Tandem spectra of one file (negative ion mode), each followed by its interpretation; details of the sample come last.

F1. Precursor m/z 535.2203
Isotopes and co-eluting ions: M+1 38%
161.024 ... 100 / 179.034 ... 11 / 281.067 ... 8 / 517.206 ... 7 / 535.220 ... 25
C27H35O11-; most likely C27H36O11 as [M-H]-. No structure assigned. (p = 0.98). RT = 267 s Collision energy 30.
Peak formulas, by exact mass: 161.024 = C9H5O3- | 179.034 = C9H7O4- | 281.067 = C13H13O7- | 517.206 = C27H33O10- (H2O lost) | 535.220 = precursor

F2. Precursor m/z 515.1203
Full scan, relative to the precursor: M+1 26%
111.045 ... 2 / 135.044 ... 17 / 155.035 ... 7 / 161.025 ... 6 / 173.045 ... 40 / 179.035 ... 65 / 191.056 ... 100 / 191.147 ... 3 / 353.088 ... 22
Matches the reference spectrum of 3,4-di-O-caffeoylquinic acid. Formula C25H24O12, ion [M-H]-, structure O=C(C=Cc1ccc(O)c(O)c1)OC1CC(O)(C(=O)O)CC(O)C1OC(=O)C=Cc1ccc(O)c(O)c1. Could also be Isochlorogenic acid A (O=C(C=Cc1ccc(O)c(O)c1)OC1CC(O)(C(=O)O)CC(OC(=O)C=Cc2ccc(O)c(O)c2)C1O). RT = 269 s Collision energy 30.
Peak formulas, by exact mass: 135.044 = C8H7O2- | 155.035 = C7H7O4- | 161.025 = C9H5O3- | 173.045 = C7H9O5- | 179.035 = C9H7O4- | 191.056 = C7H11O6- | 353.088 = C16H17O9-

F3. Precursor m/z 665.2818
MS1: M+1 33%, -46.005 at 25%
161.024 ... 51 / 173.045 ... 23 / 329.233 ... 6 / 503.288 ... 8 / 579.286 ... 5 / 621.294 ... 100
The ion is C33H45O14-. (p = 0.99). RT = 272 s Collision energy 30.
Peak formulas, by exact mass: 161.024 = C9H5O3- | 173.045 = C7H9O5- | 329.233 = C18H33O5- | 621.294 = C32H45O12- (CO2 lost)

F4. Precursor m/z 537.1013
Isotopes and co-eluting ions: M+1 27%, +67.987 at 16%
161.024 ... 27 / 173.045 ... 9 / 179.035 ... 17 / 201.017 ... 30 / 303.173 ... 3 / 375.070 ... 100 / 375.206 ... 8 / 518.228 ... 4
The ion is C25H22NaO12-. Another ion of the same compound would help confirm this. (p = 0.97). RT = 274 s Collision energy 30.
Peak formulas, by exact mass: 161.024 = C9H5O3- | 173.045 = C7H9O5- | 179.035 = C9H7O4- | 201.017 = C9H6NaO4-

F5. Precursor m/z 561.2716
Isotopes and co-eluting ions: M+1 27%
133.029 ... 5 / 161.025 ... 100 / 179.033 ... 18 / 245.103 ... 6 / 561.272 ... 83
C30H41O10-; most likely C30H42O10 as [M-H]-. No structure assigned. (p = 0.92). RT = 275 s Collision energy 30.
Peak formulas, by exact mass: 133.029 = C8H5O2- | 161.025 = C9H5O3- | 245.103 = C11H17O6- | 561.272 = precursor

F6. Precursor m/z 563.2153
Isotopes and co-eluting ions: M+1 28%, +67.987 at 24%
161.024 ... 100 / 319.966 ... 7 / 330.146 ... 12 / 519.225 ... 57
The ion is C28H35O12-. (p = 0.91). RT = 279 s Collision energy 30.
Peak formulas, by exact mass: 161.024 = C9H5O3- | 330.146 = C19H22O5-• | 519.225 = C27H35O10- (CO2 lost)

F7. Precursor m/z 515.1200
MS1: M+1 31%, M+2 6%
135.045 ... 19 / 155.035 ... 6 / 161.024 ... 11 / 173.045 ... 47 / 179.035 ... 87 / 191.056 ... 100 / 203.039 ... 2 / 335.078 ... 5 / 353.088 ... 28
[M-H]- of 3,4-di-O-caffeoylquinic acid (C25H24O12); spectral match. O=C(C=Cc1ccc(O)c(O)c1)OC1CC(O)(C(=O)O)CC(O)C1OC(=O)C=Cc1ccc(O)c(O)c1 Ambiguous: Isochlorogenic acid A (O=C(C=Cc1ccc(O)c(O)c1)OC1CC(O)(C(=O)O)CC(OC(=O)C=Cc2ccc(O)c(O)c2)C1O) fits too. RT = 279 s Collision energy 30.
Peak formulas, by exact mass: 135.045 = C8H7O2- | 155.035 = C7H7O4- | 161.024 = C9H5O3- | 173.045 = C7H9O5- | 179.035 = C9H7O4- | 191.056 = C7H11O6- | 335.078 = C16H15O8- | 353.088 = C16H17O9-

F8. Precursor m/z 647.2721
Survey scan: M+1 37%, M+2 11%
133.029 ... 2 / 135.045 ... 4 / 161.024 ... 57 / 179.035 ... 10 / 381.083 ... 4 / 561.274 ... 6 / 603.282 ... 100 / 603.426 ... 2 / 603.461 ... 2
C33H43O13-; most likely C33H44O13 as [M-H]-. No structure assigned. (p = 0.97). RT = 288 s Collision energy 30.
Peak formulas, by exact mass: 161.024 = C9H5O3- | 179.035 = C9H7O4- | 603.282 = C32H43O11- (CO2 lost)

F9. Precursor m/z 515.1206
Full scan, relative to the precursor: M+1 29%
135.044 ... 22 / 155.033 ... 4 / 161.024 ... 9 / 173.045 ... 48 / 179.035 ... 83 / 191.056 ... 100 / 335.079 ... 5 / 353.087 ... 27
3,4-di-O-caffeoylquinic acid, C25H24O12, [M-H]-, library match (level 2). SMILES O=C(C=Cc1ccc(O)c(O)c1)OC1CC(O)(C(=O)O)CC(O)C1OC(=O)C=Cc1ccc(O)c(O)c1 Could also be Isochlorogenic acid A (O=C(C=Cc1ccc(O)c(O)c1)OC1CC(O)(C(=O)O)CC(OC(=O)C=Cc2ccc(O)c(O)c2)C1O). RT = 291 s Collision energy 30.
Peak formulas, by exact mass: 135.044 = C8H7O2- | 161.024 = C9H5O3- | 173.045 = C7H9O5- | 179.035 = C9H7O4- | 191.056 = C7H11O6- | 353.087 = C16H17O9-

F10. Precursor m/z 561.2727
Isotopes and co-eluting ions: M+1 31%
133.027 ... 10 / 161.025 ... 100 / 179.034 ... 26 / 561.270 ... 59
C30H41O10-; most likely C30H42O10 as [M-H]-. No structure assigned. (p = 0.92). RT = 295 s Collision energy 30.
Peak formulas, by exact mass: 161.025 = C9H5O3- | 179.034 = C9H7O4- | 561.270 = precursor

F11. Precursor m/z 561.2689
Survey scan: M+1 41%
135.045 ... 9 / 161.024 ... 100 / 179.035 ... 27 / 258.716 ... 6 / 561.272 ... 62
C30H41O10-; most likely C30H42O10 as [M-H]-. No structure assigned. (p = 0.92). RT = 298 s Collision energy 30.
Peak formulas, by exact mass: 135.045 = C8H7O2- | 161.024 = C9H5O3- | 179.035 = C9H7O4- | 561.272 = precursor

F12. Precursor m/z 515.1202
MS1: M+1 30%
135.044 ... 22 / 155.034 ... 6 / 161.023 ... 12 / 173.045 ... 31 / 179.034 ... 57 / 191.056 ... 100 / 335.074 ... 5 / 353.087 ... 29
Putatively 3,4-di-O-caffeoylquinic acid (C25H24O12, [M-H]-): O=C(C=Cc1ccc(O)c(O)c1)OC1CC(O)(C(=O)O)CC(O)C1OC(=O)C=Cc1ccc(O)c(O)c1 Alternative with the same formula: Isochlorogenic acid A (O=C(C=Cc1ccc(O)c(O)c1)OC1CC(O)(C(=O)O)CC(OC(=O)C=Cc2ccc(O)c(O)c2)C1O). RT = 313 s Collision energy 30.
Peak formulas, by exact mass: 135.044 = C8H7O2- | 155.034 = C7H7O4- | 161.023 = C9H5O3- | 173.045 = C7H9O5- | 179.034 = C9H7O4- | 191.056 = C7H11O6- | 353.087 = C16H17O9-

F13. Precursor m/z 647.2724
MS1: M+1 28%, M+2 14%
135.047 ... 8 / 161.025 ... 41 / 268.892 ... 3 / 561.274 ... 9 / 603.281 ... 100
C33H43O13-; most likely C33H44O13 as [M-H]-. No structure assigned. (p = 0.97). RT = 319 s Collision energy 30.
Peak formulas, by exact mass: 161.025 = C9H5O3- | 603.281 = C32H43O11- (CO2 lost)

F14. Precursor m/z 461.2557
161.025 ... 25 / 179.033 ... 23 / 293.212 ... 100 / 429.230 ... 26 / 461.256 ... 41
The ion is C26H37O7-. (p = 0.95). RT = 361 s Collision energy 30.
Peak formulas, by exact mass: 161.025 = C9H5O3- | 293.212 = C18H29O3- | 461.256 = precursor
Possible structures for C26H38O7 [M-H]- (probability): COC(=O)C1C(=O)C(C)=C2OC3(CC2(C)C1CO)C(C)CCC1C(C)(C)OC(=O)CCC13C 0.14 | Asnovolin B, COC(=O)C1C(=O)C(C)=C2OC3(CC2(CO)C1C)C(C)CCC1C(C)(C)OC(=O)CCC13C 0.05 | none of these 0.81

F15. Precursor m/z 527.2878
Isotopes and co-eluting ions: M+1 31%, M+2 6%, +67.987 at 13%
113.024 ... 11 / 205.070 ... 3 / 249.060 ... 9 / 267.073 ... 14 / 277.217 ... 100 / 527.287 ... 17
C27H43O10-; most likely C27H44O10 as [M-H]-. No structure assigned. (p = 0.97). RT = 383 s Collision energy 30.
Peak formulas, by exact mass: 113.024 = C5H5O3- | 249.060 = C9H13O8- | 267.073 = C9H15O9- | 277.217 = C18H29O2- | 527.287 = precursor
Possible structures for C27H44O10 [M-H]- (probability): CCC=CCC=CCC=CCCCCCCCC(=O)OCC(O)COC1OC(C(=O)O)C(O)C(O)C1O (in silico) 0.13 | none of these 0.87

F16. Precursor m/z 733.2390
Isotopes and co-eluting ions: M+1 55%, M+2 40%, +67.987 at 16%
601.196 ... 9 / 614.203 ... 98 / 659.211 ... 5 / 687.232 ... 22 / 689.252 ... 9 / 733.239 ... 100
Unassigned. RT = 384 s Collision energy 30.

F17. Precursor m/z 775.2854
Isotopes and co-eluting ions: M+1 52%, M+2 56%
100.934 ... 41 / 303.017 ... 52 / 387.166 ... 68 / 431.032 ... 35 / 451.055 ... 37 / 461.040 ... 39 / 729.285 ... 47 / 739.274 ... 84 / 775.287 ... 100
No confident match or formula. RT = 385 s Collision energy 30.

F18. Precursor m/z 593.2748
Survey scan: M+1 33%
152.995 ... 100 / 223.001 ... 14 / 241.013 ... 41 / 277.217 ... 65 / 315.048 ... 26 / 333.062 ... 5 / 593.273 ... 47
lysophosphatidylinositol; LPI 18:3; C27H47O12P; [M-H]-. RT = 396 s Collision energy 30.
Peak formulas, by exact mass: 152.995 = C3H6O5P- | 223.001 = C6H8O7P- | 277.217 = C18H29O2- | 315.048 = C9H16O10P- | 593.273 = precursor

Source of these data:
Source: Ipomoea batatas
Instrument: Shimadzu LCMS-9030
Strain: Jane
Material: leaves
Method: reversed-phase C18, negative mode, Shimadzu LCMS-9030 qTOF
Extract: 80% methanol
Sample metadata: sample source: leaves Biological Replication; number: 3
Study: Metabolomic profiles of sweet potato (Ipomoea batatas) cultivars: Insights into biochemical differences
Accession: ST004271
